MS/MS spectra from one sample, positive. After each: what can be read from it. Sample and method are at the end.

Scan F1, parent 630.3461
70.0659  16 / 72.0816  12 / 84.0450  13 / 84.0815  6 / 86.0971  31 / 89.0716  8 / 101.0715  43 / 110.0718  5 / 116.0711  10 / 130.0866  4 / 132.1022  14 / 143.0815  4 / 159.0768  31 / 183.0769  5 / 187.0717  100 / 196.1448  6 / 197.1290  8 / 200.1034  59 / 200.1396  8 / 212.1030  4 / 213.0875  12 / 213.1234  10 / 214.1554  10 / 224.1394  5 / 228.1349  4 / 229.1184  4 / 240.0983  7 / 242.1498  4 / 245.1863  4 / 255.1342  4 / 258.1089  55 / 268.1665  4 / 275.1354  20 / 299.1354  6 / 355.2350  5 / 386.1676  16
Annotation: Ion C27H48N7O10+, likely [M+H]+ of C27H47N7O10; structure open. Class: Carboxylic acids and derivatives. Estimated probability 0.97. Retention 566 s.
Assigned peaks: 70.0659 C4H8N+; 72.0816 C4H10N+; 84.0450 C4H6NO+; 84.0815 C5H10N+; 86.0971 C5H12N+; 89.0716 C3H9N2O+; 101.0715 C4H9N2O+; 110.0718 C5H8N3+; 116.0711 C5H10NO2+; 132.1022 C6H14NO2+; 159.0768 C6H11N2O3+; 183.0769 C8H11N2O3+; 187.0717 C7H11N2O4+; 196.1448 C10H18N3O+; 197.1290 C10H17N2O2+; 200.1034 C8H14N3O3+; 200.1396 C9H18N3O2+; 213.0875 C9H13N2O4+; 213.1234 C10H17N2O3+; 214.1554 C10H20N3O2+; 224.1394 C11H18N3O2+; 228.1349 C10H18N3O3+; 240.0983 C10H14N3O4+; 245.1863 C12H25N2O3+; 258.1089 C10H16N3O5+; 268.1665 C13H22N3O3+; 275.1354 C10H19N4O5+; 386.1676 C15H24N5O7+

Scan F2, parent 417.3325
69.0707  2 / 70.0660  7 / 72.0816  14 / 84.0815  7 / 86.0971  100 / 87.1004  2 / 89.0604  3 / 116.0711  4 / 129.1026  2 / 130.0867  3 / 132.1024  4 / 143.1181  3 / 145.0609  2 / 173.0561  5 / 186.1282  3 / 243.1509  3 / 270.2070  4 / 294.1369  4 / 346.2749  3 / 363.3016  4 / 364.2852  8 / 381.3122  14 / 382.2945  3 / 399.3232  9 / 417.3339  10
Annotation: Ion C22H45N2O5+, likely [M+H]+ of C22H44N2O5; structure open. Estimated probability 0.75. Retention 568 s.
Assigned peaks: 70.0660 C4H8N+; 72.0816 C4H10N+; 84.0815 C5H10N+; 86.0971 C5H12N+; 116.0711 C5H10NO2+; 173.0561 C6H9N2O4+; 363.3016 C22H39N2O2+ loss of 3 H2O; 364.2852 C22H38NO3+ loss of 2 H2O + NH3; 381.3122 C22H41N2O3+ loss of 2 H2O; 399.3232 C22H43N2O4+ loss of H2O; 417.3339 precursor

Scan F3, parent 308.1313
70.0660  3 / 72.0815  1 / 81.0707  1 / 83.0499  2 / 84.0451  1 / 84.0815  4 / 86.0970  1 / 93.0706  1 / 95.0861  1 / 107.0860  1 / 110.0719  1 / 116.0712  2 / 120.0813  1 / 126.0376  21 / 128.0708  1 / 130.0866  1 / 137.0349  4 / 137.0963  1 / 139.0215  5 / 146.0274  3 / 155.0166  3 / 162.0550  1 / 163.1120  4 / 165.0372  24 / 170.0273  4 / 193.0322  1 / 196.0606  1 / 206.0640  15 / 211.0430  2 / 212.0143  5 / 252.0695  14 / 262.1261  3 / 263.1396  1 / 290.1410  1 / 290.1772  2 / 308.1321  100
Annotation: Level 4: C16H21NO3S | [M+H]+. Retention 569 s.
Assigned peaks: 70.0660 C4H8N+; 72.0815 C4H10N+; 81.0707 C6H9+; 83.0499 C5H7O+; 84.0451 C4H6NO+; 84.0815 C5H10N+; 86.0970 C5H12N+; 95.0861 C7H11+; 116.0712 C5H10NO2+ loss of C11H12OS; 120.0813 C8H10N+ loss of C8H12O3S; 126.0376 C6H8NS+ loss of C10H14O3; 128.0708 C6H10NO2+ loss of C10H12OS; 130.0866 C6H12NO2+ loss of C10H10OS; 137.0963 C9H13O+ loss of C7H9NO2S; 139.0215 C7H7OS+ loss of C9H15NO2; 146.0274 C5H8NO2S+ loss of C11H14O; 155.0166 C7H7O2S+ loss of C9H15NO; 162.0550 C9H8NO2+ loss of C7H14OS; 163.1120 C11H15O+ loss of C5H7NO2S; 165.0372 C9H9OS+ loss of C7H13NO2; 170.0273 C7H8NO2S+ loss of C9H14O; 193.0322 C10H9O2S+ loss of C6H13NO; 206.0640 C11H12NOS+ loss of C5H10O2; 211.0430 C10H11O3S+ loss of C6H11N; 252.0695 C12H14NO3S+ loss of C4H8; 262.1261 C15H20NOS+ loss of CH2O2; 308.1321 precursor

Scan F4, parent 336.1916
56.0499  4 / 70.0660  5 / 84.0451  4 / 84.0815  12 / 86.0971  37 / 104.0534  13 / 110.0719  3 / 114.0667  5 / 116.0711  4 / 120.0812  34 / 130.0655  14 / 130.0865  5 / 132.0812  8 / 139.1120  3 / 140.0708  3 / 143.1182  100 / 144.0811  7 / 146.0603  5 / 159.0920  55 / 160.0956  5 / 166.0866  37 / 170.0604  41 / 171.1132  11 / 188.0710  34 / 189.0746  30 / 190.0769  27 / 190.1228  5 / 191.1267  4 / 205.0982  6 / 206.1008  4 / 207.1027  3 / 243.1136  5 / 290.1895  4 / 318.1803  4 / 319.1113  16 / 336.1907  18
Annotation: Ion C17H26N3O4+, likely [M+H]+ of C17H25N3O4; structure open. Estimated probability 0.96. Retention 570 s.
Assigned peaks: 56.0499 C3H6N+; 70.0660 C4H8N+; 84.0451 C4H6NO+; 84.0815 C5H10N+; 86.0971 C5H12N+; 114.0667 C4H8N3O+; 116.0711 C5H10NO2+; 120.0812 C8H10N+; 130.0655 C9H8N+; 130.0865 C6H12NO2+; 132.0812 C9H10N+; 143.1182 C7H15N2O+ loss of C10H11NO3; 144.0811 C10H10N+ loss of C7H16N2O4; 146.0603 C9H8NO+ loss of C8H18N2O3; 159.0920 C10H11N2+ loss of C7H15NO4; 166.0866 C9H12NO2+ loss of C8H14N2O2; 170.0604 C11H8NO+ loss of C6H18N2O3; 171.1132 C8H15N2O2+ loss of C9H11NO2; 188.0710 C11H10NO2+ loss of C6H16N2O2; 190.1228 C12H16NO+ loss of C5H10N2O3; 205.0982 C11H13N2O2+ loss of C6H13NO2; 243.1136 C14H15N2O2+ loss of C3H11NO2; 336.1907 precursor

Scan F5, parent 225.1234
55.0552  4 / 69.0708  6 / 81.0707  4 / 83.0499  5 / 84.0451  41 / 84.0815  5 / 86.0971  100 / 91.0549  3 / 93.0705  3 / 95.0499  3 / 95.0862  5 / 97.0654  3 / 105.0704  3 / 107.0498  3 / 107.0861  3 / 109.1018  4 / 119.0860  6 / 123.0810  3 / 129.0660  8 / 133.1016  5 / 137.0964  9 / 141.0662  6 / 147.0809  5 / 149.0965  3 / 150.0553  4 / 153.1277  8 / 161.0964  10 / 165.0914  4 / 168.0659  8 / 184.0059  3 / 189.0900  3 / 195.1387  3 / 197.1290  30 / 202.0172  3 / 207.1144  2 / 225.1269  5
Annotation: Composition C11H17N2O3+; not identified further. Estimated probability 1.00. Retention 572 s.
Assigned peaks: 55.0552 C4H7+ loss of C7H10N2O3; 69.0708 C5H9+ loss of C6H8N2O3; 83.0499 C5H7O+ loss of C6H10N2O2; 84.0451 C4H6NO+ loss of C7H11NO2; 84.0815 C5H10N+ loss of C6H7NO3; 86.0971 C5H12N+ loss of C6H5NO3; 95.0862 C7H11+ loss of C4H6N2O3; 119.0860 C9H11+ loss of C2H6N2O3; 129.0660 C5H9N2O2+ loss of C6H8O; 133.1016 C10H13+ loss of CH4N2O3; 137.0964 C9H13O+ loss of C2H4N2O2; 141.0662 C6H9N2O2+ loss of C5H8O; 147.0809 C10H11O+ loss of CH6N2O2; 153.1277 C10H17O+ loss of CN2O2; 168.0659 C8H10NO3+ loss of C3H7N; 197.1290 C10H17N2O2+ loss of CO; 225.1269 precursor

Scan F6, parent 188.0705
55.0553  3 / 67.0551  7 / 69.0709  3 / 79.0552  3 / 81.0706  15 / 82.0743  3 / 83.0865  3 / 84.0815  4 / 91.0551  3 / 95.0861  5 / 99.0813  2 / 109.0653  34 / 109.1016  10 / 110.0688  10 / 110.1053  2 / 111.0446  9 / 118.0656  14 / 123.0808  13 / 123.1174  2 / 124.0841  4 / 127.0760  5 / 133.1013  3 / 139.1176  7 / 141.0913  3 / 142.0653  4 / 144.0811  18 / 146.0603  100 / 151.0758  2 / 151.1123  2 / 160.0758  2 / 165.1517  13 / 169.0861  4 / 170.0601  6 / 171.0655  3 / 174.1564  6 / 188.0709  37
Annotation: Composition C11H10NO2+; not identified further. Possibly formed in the source. Estimated probability 0.99. Retention 579 s.
Assigned peaks: 67.0551 C5H7+ loss of C6H3NO2; 111.0446 C6H7O2+ loss of C5H3N; 118.0656 C8H8N+ loss of C3H2O2; 142.0653 C10H8N+ loss of CH2O2; 144.0811 C10H10N+ loss of CO2; 146.0603 C9H8NO+ loss of C2H2O; 170.0601 C11H8NO+ loss of H2O; 188.0709 precursor

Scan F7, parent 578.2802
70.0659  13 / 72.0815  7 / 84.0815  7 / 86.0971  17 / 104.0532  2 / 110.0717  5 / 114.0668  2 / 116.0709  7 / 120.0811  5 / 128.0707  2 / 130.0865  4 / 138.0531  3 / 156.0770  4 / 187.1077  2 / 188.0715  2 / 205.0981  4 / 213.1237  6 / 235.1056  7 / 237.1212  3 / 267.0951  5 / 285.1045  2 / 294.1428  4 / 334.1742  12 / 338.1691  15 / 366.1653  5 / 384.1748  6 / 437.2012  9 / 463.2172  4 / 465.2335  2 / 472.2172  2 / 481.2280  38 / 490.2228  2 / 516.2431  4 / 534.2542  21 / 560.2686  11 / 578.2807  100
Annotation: Ion C25H41N5NaO9+, likely [M+Na]+ of C25H41N5O9; structure open. Class: Polypeptides. Estimated probability 0.94. Retention 580 s.
Assigned peaks: 70.0659 C4H8N+; 72.0815 C4H10N+; 84.0815 C5H10N+; 86.0971 C5H12N+; 110.0717 C5H8N3+; 114.0668 C4H8N3O+; 116.0709 C5H10NO2+; 120.0811 C8H10N+; 128.0707 C6H10NO2+; 130.0865 C6H12NO2+; 138.0531 C5H9NNaO2+; 156.0770 C6H10N3O2+; 187.1077 C8H15N2O3+; 188.0715 C11H10NO2+; 205.0981 C11H13N2O2+; 213.1237 C10H17N2O3+; 437.2012 C18H30N4NaO7+ loss of C7H11NO2; 463.2172 C20H32N4NaO7+ loss of C5H9NO2; 472.2172 C21H31N5NaO6+ loss of C4H10O3; 481.2280 C20H34N4NaO8+ loss of C5H7NO; 490.2228 C24H32N3O8+ loss of CH9N2NaO; 516.2431 C23H35N5NaO7+ loss of C2H6O2; 534.2542 C23H37N5NaO8+ loss of C2H4O; 560.2686 C25H39N5NaO8+ loss of H2O; 578.2807 precursor

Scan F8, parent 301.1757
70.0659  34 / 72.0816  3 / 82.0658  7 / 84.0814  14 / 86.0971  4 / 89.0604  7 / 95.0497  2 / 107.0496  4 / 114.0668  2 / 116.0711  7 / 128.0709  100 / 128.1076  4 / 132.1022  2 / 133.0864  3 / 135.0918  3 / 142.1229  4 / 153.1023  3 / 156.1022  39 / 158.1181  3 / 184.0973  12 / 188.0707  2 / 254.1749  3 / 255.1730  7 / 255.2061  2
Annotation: Ion C14H25N2O5+, likely [M+H]+ of C14H24N2O5; structure open. Class: Carboxylic acids and derivatives. Estimated probability 0.74. Retention 581 s.
Assigned peaks: 70.0659 C4H8N+; 82.0658 C5H8N+; 84.0814 C5H10N+; 86.0971 C5H12N+; 89.0604 C4H9O2+; 107.0496 C7H7O+ loss of C7H18N2O4; 116.0711 C5H10NO2+ loss of C9H15NO3; 128.0709 C6H10NO2+ loss of C8H15NO3; 156.1022 C8H14NO2+ loss of C6H11NO3; 184.0973 C9H14NO3+ loss of C5H11NO2

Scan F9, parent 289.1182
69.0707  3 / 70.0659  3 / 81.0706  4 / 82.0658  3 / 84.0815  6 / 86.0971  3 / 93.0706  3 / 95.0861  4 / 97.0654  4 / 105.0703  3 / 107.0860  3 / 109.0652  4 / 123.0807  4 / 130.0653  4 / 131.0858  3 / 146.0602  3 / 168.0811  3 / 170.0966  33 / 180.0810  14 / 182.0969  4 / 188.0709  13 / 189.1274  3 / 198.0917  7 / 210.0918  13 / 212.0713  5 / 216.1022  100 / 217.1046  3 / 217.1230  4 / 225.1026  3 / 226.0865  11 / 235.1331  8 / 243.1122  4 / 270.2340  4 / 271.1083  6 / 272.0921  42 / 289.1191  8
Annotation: Ion C15H17N2O4+, likely [M+H]+ of C15H16N2O4; structure open. Estimated probability 0.98. Retention 581 s.
Candidates for C15H16N2O4 [M+H]+, with the chance of each: O=C(O)CCC1NC(C(=O)O)Cc2c1[nH]c1ccccc21, p=38%; not listed, p=62%
Assigned peaks: 84.0815 C5H10N+; 97.0654 C6H9O+ loss of C9H8N2O3; 130.0653 C9H8N+ loss of C6H9NO4; 170.0966 C12H12N+ loss of C3H5NO4; 180.0810 C13H10N+ loss of C2H7NO4; 182.0969 C13H12N+ loss of C2H5NO4; 188.0709 C11H10NO2+ loss of C4H7NO2; 198.0917 C13H12NO+ loss of C2H5NO3; 210.0918 C14H12NO+ loss of CH5NO3; 212.0713 C13H10NO2+ loss of C2H7NO2; 216.1022 C13H14NO2+ loss of C2H3NO2; 226.0865 C14H12NO2+ loss of CH5NO2; 271.1083 C15H15N2O3+ loss of H2O; 272.0921 C15H14NO4+ loss of NH3; 289.1191 precursor

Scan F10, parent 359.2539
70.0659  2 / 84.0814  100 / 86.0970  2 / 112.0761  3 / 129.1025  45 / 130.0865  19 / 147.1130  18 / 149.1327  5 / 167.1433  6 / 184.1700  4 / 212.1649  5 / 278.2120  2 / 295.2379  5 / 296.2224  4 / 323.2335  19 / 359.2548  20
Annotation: Ion C18H35N2O5+, likely [M+H]+ of C18H34N2O5; structure open. Estimated probability 0.90. Retention 582 s.
Candidates for C18H34N2O5 [M+H]+, with the chance of each: NCCCCC(NC(=O)CCCCCCCCCCC(=O)O)C(=O)O (in silico), p=13%; not listed, p=87%
Assigned peaks: 84.0814 C5H10N+; 129.1025 C6H13N2O+; 130.0865 C6H12NO2+; 147.1130 C6H15N2O2+; 149.1327 C11H17+; 167.1433 C11H19O+ loss of C7H16N2O4; 184.1700 C11H22NO+ loss of C7H13NO4; 212.1649 C12H22NO2+ loss of C6H13NO3; 295.2379 C17H31N2O2+ loss of CH2O2 + H2O; 323.2335 C18H31N2O3+ loss of 2 H2O; 359.2548 precursor

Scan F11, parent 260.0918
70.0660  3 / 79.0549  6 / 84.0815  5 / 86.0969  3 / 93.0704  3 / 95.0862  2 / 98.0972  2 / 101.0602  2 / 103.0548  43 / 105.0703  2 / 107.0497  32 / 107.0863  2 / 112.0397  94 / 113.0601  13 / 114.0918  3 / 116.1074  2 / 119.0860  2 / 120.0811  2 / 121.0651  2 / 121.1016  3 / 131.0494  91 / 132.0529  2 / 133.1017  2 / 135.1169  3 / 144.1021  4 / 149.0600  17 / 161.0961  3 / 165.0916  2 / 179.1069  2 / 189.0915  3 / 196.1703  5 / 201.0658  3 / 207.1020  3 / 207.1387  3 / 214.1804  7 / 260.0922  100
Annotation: Composition C14H14NO4+; not identified further. Estimated probability 0.98. Retention 583 s.
Assigned peaks: 79.0549 C6H7+ loss of C8H7NO4; 103.0548 C8H7+ loss of C6H7NO4; 107.0497 C7H7O+ loss of C7H7NO3; 112.0397 C5H6NO2+ loss of C9H8O2; 113.0601 C6H9O2+ loss of C8H5NO2; 131.0494 C9H7O+ loss of C5H7NO3; 149.0600 C9H9O2+ loss of C5H5NO2; 260.0922 precursor

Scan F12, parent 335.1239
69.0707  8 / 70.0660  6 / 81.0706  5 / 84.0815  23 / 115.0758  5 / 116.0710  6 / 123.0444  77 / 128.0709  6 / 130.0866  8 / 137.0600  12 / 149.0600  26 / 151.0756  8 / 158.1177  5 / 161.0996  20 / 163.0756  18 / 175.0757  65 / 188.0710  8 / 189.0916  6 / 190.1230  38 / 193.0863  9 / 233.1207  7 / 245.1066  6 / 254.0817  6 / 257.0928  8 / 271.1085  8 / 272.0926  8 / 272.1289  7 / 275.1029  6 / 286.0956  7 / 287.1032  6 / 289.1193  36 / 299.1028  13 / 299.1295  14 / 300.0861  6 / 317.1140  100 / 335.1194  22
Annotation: Ion formula probably C16H19N2O6+. Estimated probability 0.77. Retention 587 s.
Assigned peaks: 69.0707 C5H9+; 70.0660 C4H8N+; 81.0706 C6H9+; 84.0815 C5H10N+; 115.0758 C6H11O2+; 116.0710 C5H10NO2+; 123.0444 C7H7O2+; 128.0709 C6H10NO2+; 130.0866 C6H12NO2+; 137.0600 C8H9O2+ loss of C8H10N2O4; 149.0600 C9H9O2+ loss of C7H10N2O4; 151.0756 C9H11O2+ loss of C7H8N2O4; 163.0756 C10H11O2+ loss of C6H8N2O4; 175.0757 C11H11O2+ loss of C5H8N2O4; 188.0710 C11H10NO2+ loss of C5H9NO4; 189.0916 C12H13O2+ loss of C4H6N2O4; 190.1230 C12H16NO+ loss of C4H3NO5; 193.0863 C11H13O3+ loss of C5H6N2O3; 254.0817 C15H12NO3+ loss of CH7NO3; 257.0928 C14H13N2O3+ loss of C2H6O3; 271.1085 C15H15N2O3+ loss of CH2O2 + H2O; 272.0926 C15H14NO4+ loss of CH5NO2; 275.1029 C14H15N2O4+ loss of C2H4O2; 287.1032 C15H15N2O4+ loss of CH4O2; 289.1193 C15H17N2O4+ loss of CH2O2; 299.1028 C16H15N2O4+ loss of 2 H2O; 300.0861 C16H14NO5+ loss of H2O + NH3; 317.1140 C16H17N2O5+ loss of H2O

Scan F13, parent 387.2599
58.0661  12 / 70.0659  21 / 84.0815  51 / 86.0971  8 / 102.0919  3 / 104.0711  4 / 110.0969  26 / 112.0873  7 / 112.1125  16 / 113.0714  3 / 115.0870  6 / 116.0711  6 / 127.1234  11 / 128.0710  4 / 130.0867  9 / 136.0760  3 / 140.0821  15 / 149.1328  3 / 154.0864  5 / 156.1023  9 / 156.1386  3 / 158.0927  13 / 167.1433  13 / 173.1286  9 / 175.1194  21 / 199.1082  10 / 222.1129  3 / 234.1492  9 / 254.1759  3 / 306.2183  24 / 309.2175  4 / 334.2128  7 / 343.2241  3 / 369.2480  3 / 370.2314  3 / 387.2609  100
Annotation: Ion C18H35N4O5+, likely [M+H]+ of C18H34N4O5; structure open. Class: Carboxylic acids and derivatives. Estimated probability 0.88. Retention 588 s.
Candidates for C18H34N4O5 [M+H]+, with the chance of each: N=C(N)NCCCC(NC(=O)CCCCCCCCCCC(=O)O)C(=O)O (in silico), p=18%; not listed, p=82%
Assigned peaks: 58.0661 C3H8N+; 70.0659 C4H8N+; 84.0815 C5H10N+; 86.0971 C5H12N+; 102.0919 C5H12NO+; 104.0711 C4H10NO2+; 110.0969 C7H12N+; 112.0873 C5H10N3+; 112.1125 C7H14N+; 113.0714 C5H9N2O+; 115.0870 C5H11N2O+; 116.0711 C5H10NO2+; 127.1234 C7H15N2+; 128.0710 C6H10NO2+; 130.0867 C6H12NO2+; 136.0760 C8H10NO+; 140.0821 C6H10N3O+; 149.1328 C11H17+; 154.0864 C8H12NO2+; 156.1023 C8H14NO2+; 156.1386 C9H18NO+; 158.0927 C6H12N3O2+; 167.1433 C11H19O+; 173.1286 C8H17N2O2+; 175.1194 C6H15N4O2+; 199.1082 C9H15N2O3+ loss of C9H20N2O2; 254.1759 C14H24NO3+ loss of C4H11N3O2; 306.2183 C17H28N3O2+ loss of CH7NO3; 309.2175 C17H29N2O3+ loss of CH6N2O2; 334.2128 C18H28N3O3+ loss of 2 H2O + NH3; 343.2241 C17H31N2O5+ loss of CH4N2; 387.2609 precursor

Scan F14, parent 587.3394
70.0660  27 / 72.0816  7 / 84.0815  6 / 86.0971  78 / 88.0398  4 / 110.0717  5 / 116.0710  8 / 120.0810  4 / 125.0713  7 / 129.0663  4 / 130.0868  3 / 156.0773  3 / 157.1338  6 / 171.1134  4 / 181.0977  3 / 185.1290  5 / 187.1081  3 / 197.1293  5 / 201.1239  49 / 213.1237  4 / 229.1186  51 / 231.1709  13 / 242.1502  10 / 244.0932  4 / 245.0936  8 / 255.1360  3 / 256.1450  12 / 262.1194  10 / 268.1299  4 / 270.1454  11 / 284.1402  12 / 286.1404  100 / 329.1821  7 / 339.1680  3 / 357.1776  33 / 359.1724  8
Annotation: Ion C26H47N6O9+, likely [M+H]+ of C26H46N6O9; structure open. Class: Carboxylic acids and derivatives. Estimated probability 0.99. Retention 589 s.
Assigned peaks: 70.0660 C4H8N+; 72.0816 C4H10N+; 84.0815 C5H10N+; 86.0971 C5H12N+; 88.0398 C3H6NO2+; 110.0717 C5H8N3+; 116.0710 C5H10NO2+; 125.0713 C6H9N2O+; 157.1338 C8H17N2O+; 185.1290 C9H17N2O2+; 197.1293 C10H17N2O2+; 201.1239 C9H17N2O3+; 213.1237 C10H17N2O3+; 229.1186 C10H17N2O4+; 231.1709 C11H23N2O3+; 242.1502 C11H20N3O3+; 245.0936 C13H13N2O3+; 256.1450 C15H18N3O+; 262.1194 C13H16N3O3+; 270.1454 C12H20N3O4+; 284.1402 C16H18N3O2+; 286.1404 C12H20N3O5+; 357.1776 C15H25N4O6+; 359.1724 C17H27O8+

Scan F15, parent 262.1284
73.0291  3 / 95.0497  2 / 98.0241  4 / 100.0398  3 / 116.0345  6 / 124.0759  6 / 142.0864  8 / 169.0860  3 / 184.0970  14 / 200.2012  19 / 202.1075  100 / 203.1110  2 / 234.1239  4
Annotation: Ion C11H20NO6+, likely [M+H]+ of C11H19NO6; structure open. Class: Carboxylic acids and derivatives. Estimated probability 0.97. Retention 589 s.
Candidates for C11H19NO6 [M+H]+, with the chance of each: CC(=O)OCC(C)(C)C(O)C(=O)NCCC(=O)O (in silico), p=15%; CC(=O)OC(=O)CCNC(=O)C(O)C(C)(C)CO, p=4%; not listed, p=81%
Assigned peaks: 98.0241 C4H4NO2+ loss of C7H16O4; 116.0345 C4H6NO3+ loss of C7H14O3; 124.0759 C7H10NO+ loss of C4H10O5; 142.0864 C7H12NO2+ loss of C4H8O4; 184.0970 C9H14NO3+ loss of C2H6O3; 202.1075 C9H16NO4+ loss of C2H4O2

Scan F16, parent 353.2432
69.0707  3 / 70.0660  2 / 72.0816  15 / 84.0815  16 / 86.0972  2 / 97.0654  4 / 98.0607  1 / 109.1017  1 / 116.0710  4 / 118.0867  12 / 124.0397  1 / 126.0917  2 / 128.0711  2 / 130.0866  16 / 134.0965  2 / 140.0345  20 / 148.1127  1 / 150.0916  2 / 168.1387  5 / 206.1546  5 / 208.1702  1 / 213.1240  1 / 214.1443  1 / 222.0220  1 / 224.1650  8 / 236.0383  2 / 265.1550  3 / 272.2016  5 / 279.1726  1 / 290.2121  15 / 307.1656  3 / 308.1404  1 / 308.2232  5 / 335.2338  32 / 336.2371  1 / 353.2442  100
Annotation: Composition C19H33N2O4+; not identified further. Class: Carboxylic acids and derivatives. Estimated probability 0.99. Retention 592 s.
Candidates for C19H32N2O4 [M+H]+, with the chance of each: CC(C)CC(=NCCCCC(N)C(=O)O)C1=C(O)CC(C)(C)CC1=O, p=12%; not listed, p=88%
Assigned peaks: 69.0707 C5H9+; 70.0660 C4H8N+; 72.0816 C4H10N+; 84.0815 C5H10N+; 86.0972 C5H12N+; 97.0654 C6H9O+; 116.0710 C5H10NO2+; 118.0867 C5H12NO2+; 124.0397 C6H6NO2+; 126.0917 C7H12NO+; 128.0711 C6H10NO2+; 130.0866 C6H12NO2+; 134.0965 C9H12N+; 140.0345 C6H6NO3+; 150.0916 C9H12NO+; 168.1387 C10H18NO+ loss of C9H15NO3; 206.1546 C13H20NO+ loss of C6H13NO3; 214.1443 C11H20NO3+ loss of C8H13NO; 224.1650 C13H22NO2+ loss of C6H11NO2; 265.1550 C14H21N2O3+ loss of C5H12O; 272.2016 C18H26NO+ loss of CH7NO3; 290.2121 C18H28NO2+ loss of CH5NO2; 308.2232 C18H30NO3+ loss of CH3NO; 335.2338 C19H31N2O3+ loss of H2O; 353.2442 precursor

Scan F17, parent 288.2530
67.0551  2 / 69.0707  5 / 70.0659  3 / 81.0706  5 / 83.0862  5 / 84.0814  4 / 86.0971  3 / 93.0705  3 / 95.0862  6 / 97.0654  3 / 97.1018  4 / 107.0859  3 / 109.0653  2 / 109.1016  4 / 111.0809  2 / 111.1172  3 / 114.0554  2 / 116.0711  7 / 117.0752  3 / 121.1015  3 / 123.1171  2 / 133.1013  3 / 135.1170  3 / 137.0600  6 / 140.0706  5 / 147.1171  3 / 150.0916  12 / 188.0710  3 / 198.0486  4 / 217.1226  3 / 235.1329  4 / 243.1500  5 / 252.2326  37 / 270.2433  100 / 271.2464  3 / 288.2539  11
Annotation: Ion formula probably C16H34NO3+. Estimated probability 0.82. Retention 592 s.
Assigned peaks: 69.0707 C5H9+; 81.0706 C6H9+; 83.0862 C6H11+; 95.0862 C7H11+ loss of C9H23NO3; 97.1018 C7H13+ loss of C9H21NO3; 116.0711 C5H10NO2+ loss of C11H24O; 252.2326 C16H30NO+ loss of 2 H2O; 270.2433 C16H32NO2+ loss of H2O; 288.2539 precursor

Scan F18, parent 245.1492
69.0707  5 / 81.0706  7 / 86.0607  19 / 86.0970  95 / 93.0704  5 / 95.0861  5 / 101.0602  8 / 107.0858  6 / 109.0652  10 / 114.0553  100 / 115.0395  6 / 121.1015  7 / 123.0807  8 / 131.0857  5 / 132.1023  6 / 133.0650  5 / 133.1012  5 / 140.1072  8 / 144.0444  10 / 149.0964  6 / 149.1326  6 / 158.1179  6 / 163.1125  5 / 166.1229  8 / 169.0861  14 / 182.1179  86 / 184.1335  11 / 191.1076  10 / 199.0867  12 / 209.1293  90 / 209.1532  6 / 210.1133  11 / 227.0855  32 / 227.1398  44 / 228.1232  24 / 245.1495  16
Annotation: Ion C11H21N2O4+, likely [M+H]+ of C11H20N2O4; structure open. Class: Carboxylic acids and derivatives. Estimated probability 0.78. Retention 594 s.
Assigned peaks: 69.0707 C5H9+ loss of C6H12N2O4; 81.0706 C6H9+ loss of C5H12N2O4; 86.0607 C4H8NO+ loss of C7H13NO3; 86.0970 C5H12N+ loss of C6H9NO4; 93.0704 C7H9+ loss of C4H12N2O4; 95.0861 C7H11+ loss of C4H10N2O4; 101.0602 C5H9O2+ loss of C6H12N2O2; 107.0858 C8H11+ loss of C3H10N2O4; 109.0652 C7H9O+ loss of C4H12N2O3; 114.0553 C5H8NO2+ loss of C6H13NO2; 115.0395 C5H7O3+ loss of C6H14N2O; 121.1015 C9H13+ loss of C2H8N2O4; 123.0807 C8H11O+ loss of C3H10N2O3; 131.0857 C10H11+ loss of CH10N2O4; 132.1023 C6H14NO2+ loss of C5H7NO2; 133.0650 C9H9O+ loss of C2H12N2O3; 133.1012 C10H13+ loss of CH8N2O4; 140.1072 C8H14NO+ loss of C3H7NO3; 149.0964 C10H13O+ loss of CH8N2O3; 158.1179 C8H16NO2+ loss of C3H5NO2; 166.1229 C10H16NO+ loss of CH5NO3; 169.0861 C9H13O3+ loss of C2H8N2O; 182.1179 C10H16NO2+ loss of CH5NO2; 184.1335 C10H18NO2+ loss of CH3NO2; 209.1293 C11H17N2O2+ loss of 2 H2O; 210.1133 C11H16NO3+ loss of H2O + NH3; 227.1398 C11H19N2O3+ loss of H2O; 228.1232 C11H18NO4+ loss of NH3; 245.1495 precursor

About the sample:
Species: Mus musculus
Mass spectrometer: Q-Exactive
Study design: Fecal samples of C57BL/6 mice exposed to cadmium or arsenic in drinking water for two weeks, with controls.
Strain: C57BL/6
Method: nanoLC Q-Exactive positive DDA
Material: feces
Medium: drinking water
Time: 2 weeks exposure
Project: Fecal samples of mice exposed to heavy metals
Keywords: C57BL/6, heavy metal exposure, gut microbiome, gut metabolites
